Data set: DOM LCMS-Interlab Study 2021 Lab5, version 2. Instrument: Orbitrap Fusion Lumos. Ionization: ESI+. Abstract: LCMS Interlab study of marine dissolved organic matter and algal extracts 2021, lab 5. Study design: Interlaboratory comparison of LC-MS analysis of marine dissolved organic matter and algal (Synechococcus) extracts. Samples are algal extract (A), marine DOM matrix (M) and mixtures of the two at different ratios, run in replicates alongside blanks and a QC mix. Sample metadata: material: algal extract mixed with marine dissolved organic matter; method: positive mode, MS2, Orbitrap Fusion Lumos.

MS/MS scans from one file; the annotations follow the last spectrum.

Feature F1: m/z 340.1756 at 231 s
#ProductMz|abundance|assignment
87.044|146|C4H7O2+
89.059|169|C4H9O2+
103.038|351|C4H7O3+
133.085|132|C6H13O3+
202.122|225|C13H16NO+
262.107|151|C14H16NO4+
262.143|251|C15H20NO3+
280.154|540|C15H22NO4+
294.169|172|C16H24NO4+
308.112|218|
322.127|366|
322.164|152|C17H24NO5+
322.201|187|
340.174|999|precursor
Feature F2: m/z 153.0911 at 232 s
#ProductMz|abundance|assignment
55.018|51|C3H3O+
55.054|21|
67.054|73|C5H7+
71.049|24|
79.054|108|C6H7+
81.070|603|C6H9+
83.049|81|C5H7O+
85.065|307|C5H9O+
95.049|65|C6H7O+
109.065|439|C7H9O+
127.075|999|C7H11O2+
Feature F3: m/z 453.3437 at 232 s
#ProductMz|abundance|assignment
96.081|31|C6H10N+
113.107|14|
114.091|110|C6H12NO+
208.181|9|
209.165|146|C12H21N2O+
226.191|57|C12H24N3O+
227.175|30|C12H23N2O2+
228.159|60|C12H22NO3+
321.265|12|
322.249|221|C18H32N3O2+
339.275|27|C18H35N4O2+
340.259|41|C18H34N3O3+
435.333|455|C24H43N4O3+
453.343|999|precursor
Feature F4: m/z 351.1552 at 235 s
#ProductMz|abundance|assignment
164.070|231|C9H10NO2+
173.096|101|C12H13O+
217.086|118|C13H13O3+
231.101|140|C14H15O3+
245.080|105|C14H13O4+
245.117|149|C15H17O3+
287.139|96|C16H19N2O3+
291.134|180|C15H19N2O4+
301.118|113|C16H17N2O4+
319.129|426|C16H19N2O5+
319.165|168|
333.145|200|
334.128|114|C17H20NO6+
351.155|999|precursor
Feature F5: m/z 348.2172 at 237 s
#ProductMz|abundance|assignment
101.060|23|C5H9O2+
109.065|61|C7H9O+
169.086|170|C9H13O3+
186.076|19|C8H12NO4+
196.133|41|C11H18NO2+
284.111|17|
302.139|17|
312.107|32|
316.136|21|
316.190|76|C19H26NO3+
330.098|21|
330.134|27|
330.170|17|
348.217|999|precursor
Feature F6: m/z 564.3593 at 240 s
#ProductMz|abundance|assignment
87.044|95|C4H7O2+
89.059|999|C4H9O2+ from *CCOCCO
131.070|48|C6H11O3+
133.086|834|C6H13O3+ from *CCOCCOCCO
175.096|37|C8H15O4+
177.112|300|C8H17O4+ from *CCOCCOCCOCCO
221.138|54|C10H21O5+ from *CCOCCOCCOCCOCCO
283.175|28|
309.190|26|C14H29O7+ from *CCOCCOCCOCCOCCOCCOCCO
503.305|31|C22H47O12+ from *OCCOCCOCCOCCOCCOCCOCCOCCOCCOCCOCCO
547.331|470|C24H51O13+
564.358|142|precursor
Feature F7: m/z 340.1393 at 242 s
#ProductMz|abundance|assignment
80.049|175|C5H6N+
88.039|970|C3H6NO2+
95.085|490|C7H11+
102.055|170|C4H8NO2+
161.096|184|C11H13O+
175.112|163|C12H15O+
191.106|166|C12H15O2+
202.123|267|C13H16NO+
203.107|168|C13H15O2+
220.133|140|C13H18NO2+
230.117|165|C14H16NO2+
248.128|203|C14H18NO3+
262.144|151|C15H20NO3+
280.154|999|
Feature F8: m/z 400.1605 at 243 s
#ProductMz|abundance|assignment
259.096|208|C15H15O4+
273.112|229|C16H17O4+
301.107|238|C17H17O5+
305.102|319|C16H17O6+
319.117|472|C17H19O6+
337.128|439|C17H21O7+
347.112|340|C18H19O7+
347.149|327|
351.107|212|C17H19O8+
365.123|999|C18H21O8+
365.159|349|
382.149|251|C18H24NO8+
383.134|623|C18H23O9+
400.155|312|precursor

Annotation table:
F1 (340.1756): The ion is C17H26NO6+. Confidence 1.00.
F2 (153.0911): The ion is C9H13O2+. Possibly formed in the source. Confidence 1.00.
F3 (453.3437): The ion is C24H45N4O4+.
F4 (351.1552): The ion is C17H23N2O6+. Confidence 0.99.
F5 (348.2172): The ion is C20H30NO4+. Confidence 0.91.
F6 (564.3593): [M+NH4]+ of dodecaethylene glycol (C24H50O13); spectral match. OCCOCCOCCOCCOCCOCCOCCOCCOCCOCCOCCOCCO
F7 (340.1393): The ion is C16H22NO7+.
F8 (400.1605): The ion is C18H26NO9+. Confidence 1.00.
